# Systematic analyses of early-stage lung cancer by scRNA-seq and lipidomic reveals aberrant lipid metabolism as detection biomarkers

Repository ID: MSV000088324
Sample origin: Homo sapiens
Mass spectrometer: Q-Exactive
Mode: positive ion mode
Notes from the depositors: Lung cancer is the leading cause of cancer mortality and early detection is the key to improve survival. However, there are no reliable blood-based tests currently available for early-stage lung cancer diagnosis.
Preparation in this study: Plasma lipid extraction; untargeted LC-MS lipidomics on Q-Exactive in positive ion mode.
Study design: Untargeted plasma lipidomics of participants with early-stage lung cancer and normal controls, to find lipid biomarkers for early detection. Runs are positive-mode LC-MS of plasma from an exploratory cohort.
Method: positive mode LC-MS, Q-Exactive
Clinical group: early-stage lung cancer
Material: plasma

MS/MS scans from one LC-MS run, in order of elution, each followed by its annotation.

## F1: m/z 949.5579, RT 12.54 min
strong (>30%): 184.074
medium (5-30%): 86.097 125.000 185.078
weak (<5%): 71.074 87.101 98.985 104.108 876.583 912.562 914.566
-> No confident match or formula.

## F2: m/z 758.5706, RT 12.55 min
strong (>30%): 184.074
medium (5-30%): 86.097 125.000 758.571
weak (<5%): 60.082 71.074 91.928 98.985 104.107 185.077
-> Lipid: PC 34:2 (C42H80NO8P, [M+H]+).
Assigned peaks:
758.571 = precursor
125.000 = C2H6O4P+
86.097 = C5H12N+

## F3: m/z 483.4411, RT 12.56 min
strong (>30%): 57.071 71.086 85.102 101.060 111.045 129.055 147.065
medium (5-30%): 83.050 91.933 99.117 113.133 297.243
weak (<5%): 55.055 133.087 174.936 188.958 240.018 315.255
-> C30H59O4+; most likely C30H58O4 as [M+H]+. No structure assigned. Likely class: Fatty Acyls. Estimated probability 0.98.
Chance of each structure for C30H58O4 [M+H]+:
bis(10-methylundecyl) hexanedioate, CC(C)CCCCCCCCCOC(=O)CCCCC(=O)OCCCCCCCCCC(C)C 0.24
didodecyl hexanedioate, CCCCCCCCCCCCOC(=O)CCCCC(=O)OCCCCCCCCCCCC 0.09
bis(2-ethyldecyl) hexanedioate, CCCCCCCCC(CC)COC(=O)CCCCC(=O)OCC(CC)CCCCCCCC 0.05
bis(2-butyloctyl) hexanedioate, CCCCCCC(CCCC)COC(=O)CCCCC(=O)OCC(CCCC)CCCCCC 0.04
other 0.58
Assigned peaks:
315.255 = C18H35O4+
297.243 = C18H33O3+
147.065 = C6H11O4+
129.055 = C6H9O3+
113.133 = C8H17+
111.045 = C6H7O2+
101.060 = C5H9O2+
99.117 = C7H15+
85.102 = C6H13+
83.050 = C5H7O+
71.086 = C5H11+
57.071 = C4H9+
55.055 = C4H7+

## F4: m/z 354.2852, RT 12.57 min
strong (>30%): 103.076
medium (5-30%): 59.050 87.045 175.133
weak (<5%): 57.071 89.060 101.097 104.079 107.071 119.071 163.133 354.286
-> C17H40NO6+; most likely C17H36O6 as [M+NH4]+. No structure assigned. Likely class: Organooxygen compounds. Estimated probability 0.95.
Chance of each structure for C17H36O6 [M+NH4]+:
CCCCOCCOCCOCOCCOCCOCCCC 0.42
other 0.58
Assigned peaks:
354.286 = precursor
175.133 = C9H19O3+
103.076 = C5H11O2+
87.045 = C4H7O2+
59.050 = C3H7O+

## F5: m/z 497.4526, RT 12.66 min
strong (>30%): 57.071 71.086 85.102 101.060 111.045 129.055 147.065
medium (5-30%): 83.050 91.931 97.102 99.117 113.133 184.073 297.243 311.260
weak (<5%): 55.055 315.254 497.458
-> Ion formula C31H61O4+; adduct and structure open. Likely class: Fatty Acyls. Estimated probability 0.99.
Assigned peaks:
497.458 = precursor
311.260 = C19H35O3+
297.243 = C18H33O3+
147.065 = C6H11O4+
129.055 = C6H9O3+
113.133 = C8H17+
111.045 = C6H7O2+
101.060 = C5H9O2+
99.117 = C7H15+
97.102 = C7H13+
85.102 = C6H13+
83.050 = C5H7O+
71.086 = C5H11+
57.071 = C4H9+

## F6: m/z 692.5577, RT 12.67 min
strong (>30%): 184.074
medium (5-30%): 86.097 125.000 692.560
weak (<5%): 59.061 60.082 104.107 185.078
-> Lipid: PC O-30:0 (C38H78NO7P, [M+H]+).
Assigned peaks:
692.560 = precursor
125.000 = C2H6O4P+
86.097 = C5H12N+

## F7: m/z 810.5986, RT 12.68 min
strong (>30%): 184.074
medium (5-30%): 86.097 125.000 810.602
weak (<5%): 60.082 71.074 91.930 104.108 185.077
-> Fragments are those of a phosphatidylcholine. Mass fits PC 38:4, C46H84NO8P, as [M+H]+.
Assigned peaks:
810.602 = precursor
125.000 = C2H6O4P+
86.097 = C5H12N+

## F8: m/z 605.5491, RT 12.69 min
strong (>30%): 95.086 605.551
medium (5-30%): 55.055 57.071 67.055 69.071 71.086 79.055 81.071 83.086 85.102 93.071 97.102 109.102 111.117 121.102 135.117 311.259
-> C39H73O4+; most likely C39H74O5 as [M+H-H2O]+. No structure assigned. Likely class: Glycerolipids. Estimated probability 0.95.
Assigned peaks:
605.551 = precursor
311.259 = C19H35O3+
135.117 = C10H15+
121.102 = C9H13+
111.117 = C8H15+
109.102 = C8H13+
97.102 = C7H13+
95.086 = C7H11+
93.071 = C7H9+
85.102 = C6H13+
83.086 = C6H11+
81.071 = C6H9+
79.055 = C6H7+
71.086 = C5H11+
69.071 = C5H9+
67.055 = C5H7+
57.071 = C4H9+
55.055 = C4H7+

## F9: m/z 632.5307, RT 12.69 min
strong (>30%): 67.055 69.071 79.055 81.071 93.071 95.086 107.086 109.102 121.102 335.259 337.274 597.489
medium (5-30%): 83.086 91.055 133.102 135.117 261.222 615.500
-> Ion formula probably C39H70NO5+.
Assigned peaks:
615.500 = C39H67O5+ (loss of NH3)
597.489 = C39H65O4+ (loss of H2O + NH3)
337.274 = C21H37O3+
335.259 = C21H35O3+
261.222 = C18H29O+
135.117 = C10H15+
133.102 = C10H13+
121.102 = C9H13+
109.102 = C8H13+
107.086 = C8H11+
95.086 = C7H11+
93.071 = C7H9+
91.055 = C7H7+
83.086 = C6H11+
81.071 = C6H9+
79.055 = C6H7+
69.071 = C5H9+
67.055 = C5H7+

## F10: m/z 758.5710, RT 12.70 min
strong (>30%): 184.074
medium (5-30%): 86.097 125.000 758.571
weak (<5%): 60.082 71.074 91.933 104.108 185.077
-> PC 34:2, C42H80NO8P, [M+H]+; phosphatidylcholine by its class-specific fragments.
Assigned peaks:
758.571 = precursor
125.000 = C2H6O4P+
86.097 = C5H12N+

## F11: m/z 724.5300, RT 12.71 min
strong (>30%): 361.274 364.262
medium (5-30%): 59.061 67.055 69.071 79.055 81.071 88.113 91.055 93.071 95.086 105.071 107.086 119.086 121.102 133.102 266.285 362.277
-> Ion formula C41H75NO7P+; adduct and structure open. Likely class: Glycerophospholipids. Estimated probability 1.00.
Assigned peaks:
364.262 = C18H39NO4P+
361.274 = C23H37O3+
266.285 = C18H36N+
133.102 = C10H13+
121.102 = C9H13+
119.086 = C9H11+
107.086 = C8H11+
105.071 = C8H9+
95.086 = C7H11+
93.071 = C7H9+
91.055 = C7H7+
88.113 = C5H14N+
81.071 = C6H9+
79.055 = C6H7+
69.071 = C5H9+
67.055 = C5H7+

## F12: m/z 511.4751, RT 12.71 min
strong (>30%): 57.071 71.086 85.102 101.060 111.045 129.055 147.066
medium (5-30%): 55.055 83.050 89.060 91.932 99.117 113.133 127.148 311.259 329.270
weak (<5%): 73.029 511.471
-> Ion formula C32H63O4+; adduct and structure open. Likely class: Fatty Acyls. Estimated probability 0.99.
Assigned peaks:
511.471 = precursor
329.270 = C19H37O4+
311.259 = C19H35O3+
147.066 = C6H11O4+
129.055 = C6H9O3+
127.148 = C9H19+
113.133 = C8H17+
111.045 = C6H7O2+
101.060 = C5H9O2+
99.117 = C7H15+
85.102 = C6H13+
83.050 = C5H7O+
73.029 = C3H5O2+
71.086 = C5H11+
57.071 = C4H9+
55.055 = C4H7+

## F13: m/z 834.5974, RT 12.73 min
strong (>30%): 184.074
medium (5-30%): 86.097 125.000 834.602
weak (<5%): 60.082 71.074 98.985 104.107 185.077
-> Fragments are those of a phosphatidylcholine. Mass fits PC 40:6, C48H84NO8P, as [M+H]+.
Assigned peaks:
834.602 = precursor
125.000 = C2H6O4P+
86.097 = C5H12N+
60.082 = C3H10N+

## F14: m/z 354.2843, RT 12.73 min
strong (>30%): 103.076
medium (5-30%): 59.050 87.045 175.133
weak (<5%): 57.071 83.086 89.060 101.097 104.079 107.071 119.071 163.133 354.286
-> C17H40NO6+; most likely C17H36O6 as [M+NH4]+. No structure assigned. Likely class: Organooxygen compounds. Estimated probability 0.95.
Chance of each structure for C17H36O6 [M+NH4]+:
CCCCOCCOCCOCOCCOCCOCCCC 0.42
other 0.58
Assigned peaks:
354.286 = precursor
175.133 = C9H19O3+
103.076 = C5H11O2+
87.045 = C4H7O2+
59.050 = C3H7O+

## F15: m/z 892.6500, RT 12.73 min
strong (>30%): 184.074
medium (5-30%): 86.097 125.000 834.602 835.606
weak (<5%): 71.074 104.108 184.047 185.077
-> No confident match or formula.

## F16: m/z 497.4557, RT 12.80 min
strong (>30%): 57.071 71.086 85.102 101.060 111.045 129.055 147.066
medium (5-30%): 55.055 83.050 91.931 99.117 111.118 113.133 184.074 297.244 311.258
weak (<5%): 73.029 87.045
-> Ion formula C31H61O4+; adduct and structure open. Likely class: Fatty Acyls. Estimated probability 0.99.
Assigned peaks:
311.258 = C19H35O3+
297.244 = C18H33O3+
147.066 = C6H11O4+
129.055 = C6H9O3+
113.133 = C8H17+
111.118 = C8H15+
111.045 = C6H7O2+
101.060 = C5H9O2+
99.117 = C7H15+
85.102 = C6H13+
83.050 = C5H7O+
71.086 = C5H11+
57.071 = C4H9+
55.055 = C4H7+

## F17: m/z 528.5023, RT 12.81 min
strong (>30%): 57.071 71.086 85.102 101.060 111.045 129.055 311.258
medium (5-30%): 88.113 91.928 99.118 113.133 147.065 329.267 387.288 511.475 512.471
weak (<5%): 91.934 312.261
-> C32H66NO4+; most likely C32H62O4 as [M+NH4]+. No structure assigned. Likely class: Fatty Acyls. Estimated probability 0.99.
Chance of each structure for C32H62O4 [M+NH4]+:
bis(11-methyldodecyl) hexanedioate, CC(C)CCCCCCCCCCOC(=O)CCCCC(=O)OCCCCCCCCCCC(C)C 0.23
ditridecyl hexanedioate, CCCCCCCCCCCCCOC(=O)CCCCC(=O)OCCCCCCCCCCCCC 0.06
bis(3-butylnonyl) hexanedioate, CCCCCCC(CCCC)CCOC(=O)CCCCC(=O)OCCC(CCCC)CCCCCC 0.05
other 0.66
Assigned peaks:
512.471 = C31H62NO4+ (loss of CH4)
511.475 = C32H63O4+ (loss of NH3)
147.065 = C6H11O4+
129.055 = C6H9O3+
113.133 = C8H17+
111.045 = C6H7O2+
101.060 = C5H9O2+
99.118 = C7H15+
85.102 = C6H13+
71.086 = C5H11+
57.071 = C4H9+

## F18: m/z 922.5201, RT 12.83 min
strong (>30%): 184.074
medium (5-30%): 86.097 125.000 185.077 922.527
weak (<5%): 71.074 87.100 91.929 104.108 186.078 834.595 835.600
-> No confident match or formula.

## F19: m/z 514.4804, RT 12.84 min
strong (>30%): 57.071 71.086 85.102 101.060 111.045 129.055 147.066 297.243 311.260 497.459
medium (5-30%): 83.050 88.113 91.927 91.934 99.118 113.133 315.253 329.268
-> C31H64NO4+; most likely C31H60O4 as [M+NH4]+. No structure assigned. Likely class: Fatty Acyls. Estimated probability 0.99.
Chance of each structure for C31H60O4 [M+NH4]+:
1-O-dodecyl 6-O-tridecyl hexanedioate, CCCCCCCCCCCCCOC(=O)CCCCC(=O)OCCCCCCCCCCCC 0.11
CC(C)CCCCCCCCCCOC(=O)CCCCC(=O)OCCCCCCCCCC(C)C (in silico) 0.04
other 0.85
Assigned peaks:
497.459 = C31H61O4+ (loss of NH3)
329.268 = C19H37O4+
315.253 = C18H35O4+
147.066 = C6H11O4+
129.055 = C6H9O3+
113.133 = C8H17+
111.045 = C6H7O2+
101.060 = C5H9O2+
99.118 = C7H15+
85.102 = C6H13+
83.050 = C5H7O+
71.086 = C5H11+
57.071 = C4H9+

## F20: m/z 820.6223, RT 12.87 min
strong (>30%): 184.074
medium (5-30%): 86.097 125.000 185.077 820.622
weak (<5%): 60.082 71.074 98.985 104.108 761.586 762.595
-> [M+H]+ of PC O-40:6, C48H86NO7P (rule-based lipid annotation).
Assigned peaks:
820.622 = precursor
125.000 = C2H6O4P+
86.097 = C5H12N+

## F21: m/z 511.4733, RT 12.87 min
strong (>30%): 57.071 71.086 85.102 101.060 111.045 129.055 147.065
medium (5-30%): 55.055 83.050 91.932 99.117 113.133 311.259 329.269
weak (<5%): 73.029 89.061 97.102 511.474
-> Ion formula C32H63O4+; adduct and structure open. Likely class: Fatty Acyls. Estimated probability 0.99.
Assigned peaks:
511.474 = precursor
329.269 = C19H37O4+
311.259 = C19H35O3+
147.065 = C6H11O4+
129.055 = C6H9O3+
113.133 = C8H17+
111.045 = C6H7O2+
101.060 = C5H9O2+
99.117 = C7H15+
85.102 = C6H13+
83.050 = C5H7O+
71.086 = C5H11+
57.071 = C4H9+
55.055 = C4H7+

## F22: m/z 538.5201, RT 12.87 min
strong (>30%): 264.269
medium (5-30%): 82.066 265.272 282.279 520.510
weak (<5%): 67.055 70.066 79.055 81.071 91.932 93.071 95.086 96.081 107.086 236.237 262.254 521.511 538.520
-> ceramide; Cer 18:1;O2/16:0; C34H67NO3; [M+H]+.
Assigned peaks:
538.520 = precursor
520.510 = C34H66NO2+ (loss of H2O)
282.279 = C18H36NO+
264.269 = C18H34N+
96.081 = C6H10N+
82.066 = C5H8N+

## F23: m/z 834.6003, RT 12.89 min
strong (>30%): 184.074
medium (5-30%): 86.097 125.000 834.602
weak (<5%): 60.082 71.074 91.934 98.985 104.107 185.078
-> Lipid: PC 40:6 (C48H84NO8P, [M+H]+).
Assigned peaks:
834.602 = precursor
125.000 = C2H6O4P+
86.097 = C5H12N+

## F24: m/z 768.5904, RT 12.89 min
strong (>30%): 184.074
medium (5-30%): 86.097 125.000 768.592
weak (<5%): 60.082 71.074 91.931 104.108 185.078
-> [M+H]+ of PC O-36:4, C44H82NO7P (rule-based lipid annotation). Sum composition; the individual chains are not resolved.
Assigned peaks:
768.592 = precursor
125.000 = C2H6O4P+
86.097 = C5H12N+

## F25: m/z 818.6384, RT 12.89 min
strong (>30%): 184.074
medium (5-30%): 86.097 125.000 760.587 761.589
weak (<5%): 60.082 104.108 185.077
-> Ion formula C47H90NNaO6P+; adduct and structure open. Another ion of the same compound would help confirm this. Estimated probability 0.98.
Assigned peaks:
86.097 = C5H12N+

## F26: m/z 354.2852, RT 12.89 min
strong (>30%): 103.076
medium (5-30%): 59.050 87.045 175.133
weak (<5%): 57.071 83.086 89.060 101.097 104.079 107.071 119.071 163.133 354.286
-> C17H40NO6+; most likely C17H36O6 as [M+NH4]+. No structure assigned. Likely class: Organooxygen compounds. Estimated probability 0.95.
Chance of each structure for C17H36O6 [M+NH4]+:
CCCCOCCOCCOCOCCOCCOCCCC 0.42
other 0.58
Assigned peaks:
354.286 = precursor
175.133 = C9H19O3+
103.076 = C5H11O2+
87.045 = C4H7O2+
59.050 = C3H7O+

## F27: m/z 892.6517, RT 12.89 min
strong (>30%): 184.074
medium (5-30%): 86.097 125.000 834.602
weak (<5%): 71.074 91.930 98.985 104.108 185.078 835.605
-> Not annotated.

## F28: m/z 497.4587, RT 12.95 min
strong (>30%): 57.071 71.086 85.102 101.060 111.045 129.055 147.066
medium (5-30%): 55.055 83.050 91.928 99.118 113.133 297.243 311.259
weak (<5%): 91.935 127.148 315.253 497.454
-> Ion formula C31H61O4+; adduct and structure open. Likely class: Fatty Acyls. Estimated probability 0.99.
Assigned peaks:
497.454 = precursor
311.259 = C19H35O3+
297.243 = C18H33O3+
147.066 = C6H11O4+
129.055 = C6H9O3+
113.133 = C8H17+
111.045 = C6H7O2+
101.060 = C5H9O2+
99.118 = C7H15+
85.102 = C6H13+
83.050 = C5H7O+
71.086 = C5H11+
57.071 = C4H9+
55.055 = C4H7+

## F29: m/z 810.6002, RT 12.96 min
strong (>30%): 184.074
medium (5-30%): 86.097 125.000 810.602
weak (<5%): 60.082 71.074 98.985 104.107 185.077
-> phosphatidylcholine; PC 38:4; C46H84NO8P; [M+H]+.
Assigned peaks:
810.602 = precursor
125.000 = C2H6O4P+
86.097 = C5H12N+
60.082 = C3H10N+
